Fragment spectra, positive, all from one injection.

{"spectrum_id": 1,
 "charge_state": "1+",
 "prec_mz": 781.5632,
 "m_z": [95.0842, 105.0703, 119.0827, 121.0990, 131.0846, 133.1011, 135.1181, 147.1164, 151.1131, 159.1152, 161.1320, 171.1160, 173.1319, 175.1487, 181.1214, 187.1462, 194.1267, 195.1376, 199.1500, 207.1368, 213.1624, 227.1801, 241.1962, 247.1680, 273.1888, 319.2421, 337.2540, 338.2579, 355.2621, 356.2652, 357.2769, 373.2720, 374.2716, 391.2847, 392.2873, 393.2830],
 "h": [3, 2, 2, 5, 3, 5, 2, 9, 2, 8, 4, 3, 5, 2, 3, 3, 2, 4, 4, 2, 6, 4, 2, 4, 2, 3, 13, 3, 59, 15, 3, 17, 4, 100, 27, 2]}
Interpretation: Composition C48H77O8+; not identified further. Class: Steroids and steroid derivatives. It comes off at 3.8 min.
Annotated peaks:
  133.1011: C10H13+
  147.1164: C11H15+
  173.1319: C13H17+
  195.1376: C12H19O2+
  213.1624: C16H21+
  247.1680: C16H23O2+
  355.2621: C24H35O2+
  373.2720: C24H37O3+
  391.2847: C24H39O4+

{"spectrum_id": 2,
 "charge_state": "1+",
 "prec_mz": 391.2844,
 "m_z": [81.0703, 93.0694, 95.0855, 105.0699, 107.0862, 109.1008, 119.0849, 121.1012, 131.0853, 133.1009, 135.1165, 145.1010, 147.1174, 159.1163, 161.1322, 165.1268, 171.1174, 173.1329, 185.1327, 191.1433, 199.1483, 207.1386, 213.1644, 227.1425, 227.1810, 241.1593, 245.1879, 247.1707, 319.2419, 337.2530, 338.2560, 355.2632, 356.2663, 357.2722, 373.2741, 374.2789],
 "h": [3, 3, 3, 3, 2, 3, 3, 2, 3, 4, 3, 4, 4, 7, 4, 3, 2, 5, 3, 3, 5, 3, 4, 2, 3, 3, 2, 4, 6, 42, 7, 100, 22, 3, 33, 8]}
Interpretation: Composition C24H39O4+; not identified further. Class: Steroids and steroid derivatives. Possibly formed in the source. It comes off at 3.8 min.
Annotated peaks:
  133.1009: C10H13+
  145.1010: C11H13+
  159.1163: C12H15+
  161.1322: C12H17+
  173.1329: C13H17+
  199.1483: C15H19+
  319.2419: C24H31+
  337.2530: C24H33O+
  355.2632: C24H35O2+
  373.2741: C24H37O3+

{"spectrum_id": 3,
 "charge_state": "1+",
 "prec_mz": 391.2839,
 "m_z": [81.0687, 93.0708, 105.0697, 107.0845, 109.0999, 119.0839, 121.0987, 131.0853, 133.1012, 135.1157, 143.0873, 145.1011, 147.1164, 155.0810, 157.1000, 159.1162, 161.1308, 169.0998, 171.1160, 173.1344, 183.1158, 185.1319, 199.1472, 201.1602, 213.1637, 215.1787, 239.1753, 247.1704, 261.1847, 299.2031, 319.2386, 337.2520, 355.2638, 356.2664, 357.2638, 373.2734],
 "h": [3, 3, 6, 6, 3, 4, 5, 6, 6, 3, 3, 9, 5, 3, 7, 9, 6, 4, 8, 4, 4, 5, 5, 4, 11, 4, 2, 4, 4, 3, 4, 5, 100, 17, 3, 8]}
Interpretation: Composition C24H39O4+; not identified further. Class: Steroids and steroid derivatives. It comes off at 3.5 min.
Annotated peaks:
  105.0697: C8H9+
  107.0845: C8H11+
  131.0853: C10H11+
  133.1012: C10H13+
  145.1011: C11H13+
  147.1164: C11H15+
  157.1000: C12H13+
  159.1162: C12H15+
  171.1160: C13H15+
  183.1158: C14H15+
  185.1319: C14H17+
  199.1472: C15H19+
  213.1637: C16H21+
  261.1847: C17H25O2+
  337.2520: C24H33O+
  355.2638: C24H35O2+
  373.2734: C24H37O3+

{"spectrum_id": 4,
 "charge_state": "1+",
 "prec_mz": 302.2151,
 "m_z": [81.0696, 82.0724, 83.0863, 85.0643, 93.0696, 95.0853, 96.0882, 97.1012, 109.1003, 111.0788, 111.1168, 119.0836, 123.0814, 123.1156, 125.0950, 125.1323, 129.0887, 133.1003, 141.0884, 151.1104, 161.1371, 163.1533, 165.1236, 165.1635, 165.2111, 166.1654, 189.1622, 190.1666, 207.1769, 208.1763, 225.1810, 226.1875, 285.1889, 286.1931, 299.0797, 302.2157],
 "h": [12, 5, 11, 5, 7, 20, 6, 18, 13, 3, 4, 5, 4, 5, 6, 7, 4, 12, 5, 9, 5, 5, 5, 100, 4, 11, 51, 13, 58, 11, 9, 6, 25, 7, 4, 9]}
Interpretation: Composition C16H32NO2S+; not identified further. It comes off at 3.7 min.
Annotated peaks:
  81.0696: C6H9+
  83.0863: C6H11+
  85.0643: C5H9O+
  93.0696: C7H9+
  95.0853: C7H11+
  97.1012: C7H13+
  109.1003: C8H13+
  123.1156: C9H15+
  125.0950: C8H13O+
  125.1323: C9H17+
  133.1003: C10H13+
  151.1104: C10H15O+
  165.1635: C12H21+
  285.1889: C16H29O2S+
  302.2157: precursor

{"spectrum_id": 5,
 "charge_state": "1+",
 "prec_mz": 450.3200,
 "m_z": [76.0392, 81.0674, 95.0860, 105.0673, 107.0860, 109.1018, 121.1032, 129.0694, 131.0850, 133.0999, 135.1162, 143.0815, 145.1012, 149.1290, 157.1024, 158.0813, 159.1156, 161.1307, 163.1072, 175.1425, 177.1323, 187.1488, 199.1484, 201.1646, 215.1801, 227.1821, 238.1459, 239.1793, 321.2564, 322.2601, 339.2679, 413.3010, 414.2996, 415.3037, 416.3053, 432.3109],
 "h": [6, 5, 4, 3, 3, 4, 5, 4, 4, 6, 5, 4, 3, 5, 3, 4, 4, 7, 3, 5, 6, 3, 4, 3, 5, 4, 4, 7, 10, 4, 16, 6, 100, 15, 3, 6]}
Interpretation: Level 3: C26H43NO5 | [M+H]+ | Glycoursodeoxycholic acid or isomer | CC(CCC(=O)NCC(=O)O)C1CCC2C3C(O)CC4CC(O)CCC4(C)C3CCC12C Could also be glycodeoxycholic acid (CC(CCC(=O)NCC(=O)O)C1CCC2C3CCC4CC(O)CCC4(C)C3CC(O)C12C). (Lipids and lipid-like molecules > Steroids and steroid derivatives). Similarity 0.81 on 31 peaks. It comes off at 3.6 min.
Annotated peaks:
  76.0392: C2H6NO2+
  95.0860: C7H11+
  107.0860: C8H11+
  109.1018: C8H13+
  133.0999: C10H13+
  135.1162: C10H15+
  145.1012: C11H13+
  158.0813: C7H12NO3+
  159.1156: C12H15+
  199.1484: C15H19+
  239.1793: C18H23+
  321.2564: C24H33+
  339.2679: C24H35O+
  414.2996: C26H40NO3+
  432.3109: C26H42NO4+

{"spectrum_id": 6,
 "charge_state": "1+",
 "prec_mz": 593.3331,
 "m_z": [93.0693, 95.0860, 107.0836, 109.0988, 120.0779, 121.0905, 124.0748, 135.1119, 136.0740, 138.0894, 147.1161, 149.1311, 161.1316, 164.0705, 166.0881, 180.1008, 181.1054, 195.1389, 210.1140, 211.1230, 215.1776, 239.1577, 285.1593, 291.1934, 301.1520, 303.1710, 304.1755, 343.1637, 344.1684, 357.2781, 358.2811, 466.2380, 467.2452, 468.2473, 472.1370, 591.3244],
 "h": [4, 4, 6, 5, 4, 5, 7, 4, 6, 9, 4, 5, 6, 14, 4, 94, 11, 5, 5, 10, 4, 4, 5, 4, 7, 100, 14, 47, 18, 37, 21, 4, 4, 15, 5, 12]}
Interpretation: Likely formula C33H44N4O6 ([M+H]+, ion C33H45N4O6+). Class: Tetrapyrroles and derivatives. It comes off at 3.6 min.
Chance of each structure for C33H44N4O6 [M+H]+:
  Urobilinogen, CCC1=C(C)C(Cc2[nH]c(Cc3[nH]c(CC4NC(=O)C(C)=C4CC)c(C)c3CCC(=O)O)c(CCC(=O)O)c2C)NC1=O (48%)
  CCC1=C(C)C(Cc2[nH]c(Cc3[nH]c(CC4NC(=O)C(CC)=C4C)c(C)c3CCC(=O)O)c(CCC(=O)O)c2C)NC1=O (8%)
  not listed (44%)
Annotated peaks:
  93.0693: C7H9+
  124.0748: C7H10NO+
  147.1161: C11H15+
  161.1316: C12H17+
  164.0705: C9H10NO2+
  180.1008: C10H14NO2+
  211.1230: C14H15N2+
  285.1593: C17H21N2O2+
  303.1710: C17H23N2O3+
  343.1637: C19H23N2O4+
  357.2781: C24H37O2+
  468.2473: C26H34N3O5+

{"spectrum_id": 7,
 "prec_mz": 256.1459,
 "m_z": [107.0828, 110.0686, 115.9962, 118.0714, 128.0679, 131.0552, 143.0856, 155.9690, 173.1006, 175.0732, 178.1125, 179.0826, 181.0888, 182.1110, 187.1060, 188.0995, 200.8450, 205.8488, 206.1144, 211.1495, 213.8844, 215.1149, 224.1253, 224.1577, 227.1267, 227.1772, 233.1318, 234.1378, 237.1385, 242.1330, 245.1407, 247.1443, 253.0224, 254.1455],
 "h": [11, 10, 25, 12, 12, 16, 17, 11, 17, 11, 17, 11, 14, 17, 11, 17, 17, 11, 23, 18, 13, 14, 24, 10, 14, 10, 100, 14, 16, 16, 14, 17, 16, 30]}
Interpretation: Unassigned. It comes off at 3.7 min.

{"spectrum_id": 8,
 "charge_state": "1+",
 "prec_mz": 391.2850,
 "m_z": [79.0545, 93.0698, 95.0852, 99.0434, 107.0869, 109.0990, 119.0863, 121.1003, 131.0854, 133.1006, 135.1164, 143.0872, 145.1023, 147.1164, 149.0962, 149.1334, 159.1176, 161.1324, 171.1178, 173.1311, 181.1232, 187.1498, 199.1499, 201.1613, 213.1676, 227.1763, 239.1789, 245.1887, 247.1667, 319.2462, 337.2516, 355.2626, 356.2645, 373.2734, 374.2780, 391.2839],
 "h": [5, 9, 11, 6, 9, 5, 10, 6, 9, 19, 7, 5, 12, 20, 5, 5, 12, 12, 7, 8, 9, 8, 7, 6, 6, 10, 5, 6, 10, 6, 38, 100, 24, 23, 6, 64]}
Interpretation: Composition C24H39O4+; not identified further. Class: Steroids and steroid derivatives. It comes off at 3.7 min.
Annotated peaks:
  79.0545: C6H7+
  93.0698: C7H9+
  95.0852: C7H11+
  99.0434: C5H7O2+
  121.1003: C9H13+
  131.0854: C10H11+
  133.1006: C10H13+
  135.1164: C10H15+
  147.1164: C11H15+
  149.0962: C10H13O+
  161.1324: C12H17+
  173.1311: C13H17+
  245.1887: C17H25O+
  337.2516: C24H33O+
  355.2626: C24H35O2+
  373.2734: C24H37O3+
  391.2839: precursor

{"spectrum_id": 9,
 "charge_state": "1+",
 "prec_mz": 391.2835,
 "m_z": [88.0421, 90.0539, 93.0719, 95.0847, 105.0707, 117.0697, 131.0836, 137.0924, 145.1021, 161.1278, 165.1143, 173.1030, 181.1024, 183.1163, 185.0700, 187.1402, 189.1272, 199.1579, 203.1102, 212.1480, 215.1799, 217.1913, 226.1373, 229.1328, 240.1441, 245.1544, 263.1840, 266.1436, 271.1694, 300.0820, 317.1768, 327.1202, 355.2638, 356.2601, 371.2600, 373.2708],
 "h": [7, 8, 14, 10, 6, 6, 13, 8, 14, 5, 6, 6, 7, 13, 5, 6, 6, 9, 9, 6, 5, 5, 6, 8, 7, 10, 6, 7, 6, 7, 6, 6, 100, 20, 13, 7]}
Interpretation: Composition C24H39O4+; not identified further. Class: Steroids and steroid derivatives. It comes off at 3.5 min.
Chance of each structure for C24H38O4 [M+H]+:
  3a,7k-chenodeoxy-cholic-acid, CC(CCC(=O)O)C1CCC2C3C(=O)CC4CC(O)CCC4(C)C3CCC12C (7%)
  12-Ketolithocholic acid, CC(CCC(=O)O)C1CCC2C3CCC4CC(O)CCC4(C)C3CC(=O)C12C (4%)
  not listed (89%)
Annotated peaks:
  95.0847: C7H11+
  117.0697: C9H9+
  183.1163: C14H15+
  189.1272: C13H17O+
  215.1799: C16H23+
  355.2638: C24H35O2+

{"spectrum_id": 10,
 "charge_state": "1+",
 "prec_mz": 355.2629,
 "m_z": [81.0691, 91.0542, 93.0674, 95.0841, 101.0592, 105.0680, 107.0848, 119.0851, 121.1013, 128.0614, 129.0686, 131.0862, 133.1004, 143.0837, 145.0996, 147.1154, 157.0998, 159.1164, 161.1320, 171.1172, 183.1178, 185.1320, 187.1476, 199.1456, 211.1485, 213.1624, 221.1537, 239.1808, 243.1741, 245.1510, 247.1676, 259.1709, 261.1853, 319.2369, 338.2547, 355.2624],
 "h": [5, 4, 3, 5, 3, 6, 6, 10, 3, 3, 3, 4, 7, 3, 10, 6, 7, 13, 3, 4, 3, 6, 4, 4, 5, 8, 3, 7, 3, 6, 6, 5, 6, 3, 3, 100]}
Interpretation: Composition C24H35O2+; not identified further. Class: Steroids and steroid derivatives. It comes off at 3.5 min.
Annotated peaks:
  81.0691: C6H9+
  91.0542: C7H7+
  101.0592: C5H9O2+
  107.0848: C8H11+
  119.0851: C9H11+
  121.1013: C9H13+
  128.0614: C10H8+•
  129.0686: C10H9+
  131.0862: C10H11+
  133.1004: C10H13+
  159.1164: C12H15+
  161.1320: C12H17+
  171.1172: C13H15+
  185.1320: C14H17+
  187.1476: C14H19+
  211.1485: C16H19+
  213.1624: C16H21+
  221.1537: C14H21O2+
  243.1741: C17H23O+
  247.1676: C16H23O2+
  261.1853: C17H25O2+
  355.2624: precursor

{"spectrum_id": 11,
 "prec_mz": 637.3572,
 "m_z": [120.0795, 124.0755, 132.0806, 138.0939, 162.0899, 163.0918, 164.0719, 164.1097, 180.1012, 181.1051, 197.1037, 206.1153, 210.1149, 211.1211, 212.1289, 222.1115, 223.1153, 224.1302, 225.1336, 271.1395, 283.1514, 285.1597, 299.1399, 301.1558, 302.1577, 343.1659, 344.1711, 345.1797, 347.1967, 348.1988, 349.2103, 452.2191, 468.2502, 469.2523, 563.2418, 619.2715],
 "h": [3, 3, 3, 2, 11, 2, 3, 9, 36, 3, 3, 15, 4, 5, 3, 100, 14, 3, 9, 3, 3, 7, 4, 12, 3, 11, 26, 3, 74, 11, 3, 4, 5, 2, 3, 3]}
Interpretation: Unassigned. It comes off at 3.3 min.

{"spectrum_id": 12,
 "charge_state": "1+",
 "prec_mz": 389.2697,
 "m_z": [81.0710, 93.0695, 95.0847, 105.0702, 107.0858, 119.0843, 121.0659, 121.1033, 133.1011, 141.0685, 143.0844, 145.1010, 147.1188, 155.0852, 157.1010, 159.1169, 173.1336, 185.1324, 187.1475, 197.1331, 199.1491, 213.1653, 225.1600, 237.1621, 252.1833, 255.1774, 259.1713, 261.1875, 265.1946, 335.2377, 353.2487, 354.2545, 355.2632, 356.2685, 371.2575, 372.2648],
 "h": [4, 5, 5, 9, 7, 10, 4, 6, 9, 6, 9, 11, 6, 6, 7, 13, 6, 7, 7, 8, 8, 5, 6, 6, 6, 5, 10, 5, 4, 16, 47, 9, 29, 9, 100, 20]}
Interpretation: Composition C24H37O4+; not identified further. Class: Steroids and steroid derivatives. It comes off at 3.5 min.
Annotated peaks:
  93.0695: C7H9+
  95.0847: C7H11+
  105.0702: C8H9+
  107.0858: C8H11+
  119.0843: C9H11+
  133.1011: C10H13+
  143.0844: C11H11+
  145.1010: C11H13+
  155.0852: C12H11+
  157.1010: C12H13+
  159.1169: C12H15+
  185.1324: C14H17+
  187.1475: C14H19+
  335.2377: C24H31O+
  371.2575: C24H35O3+
  372.2648: C24H36O3+•

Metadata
Species: Homo sapiens
Mass spectrometer: maXis
Study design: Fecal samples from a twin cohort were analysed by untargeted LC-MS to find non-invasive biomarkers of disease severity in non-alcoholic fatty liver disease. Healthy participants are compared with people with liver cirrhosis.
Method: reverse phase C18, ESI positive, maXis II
Clinical group: healthy
Extract: methanol-water (1:1)
Material: feces
Title: twin study
Tags: fecal, NAFLD, twins
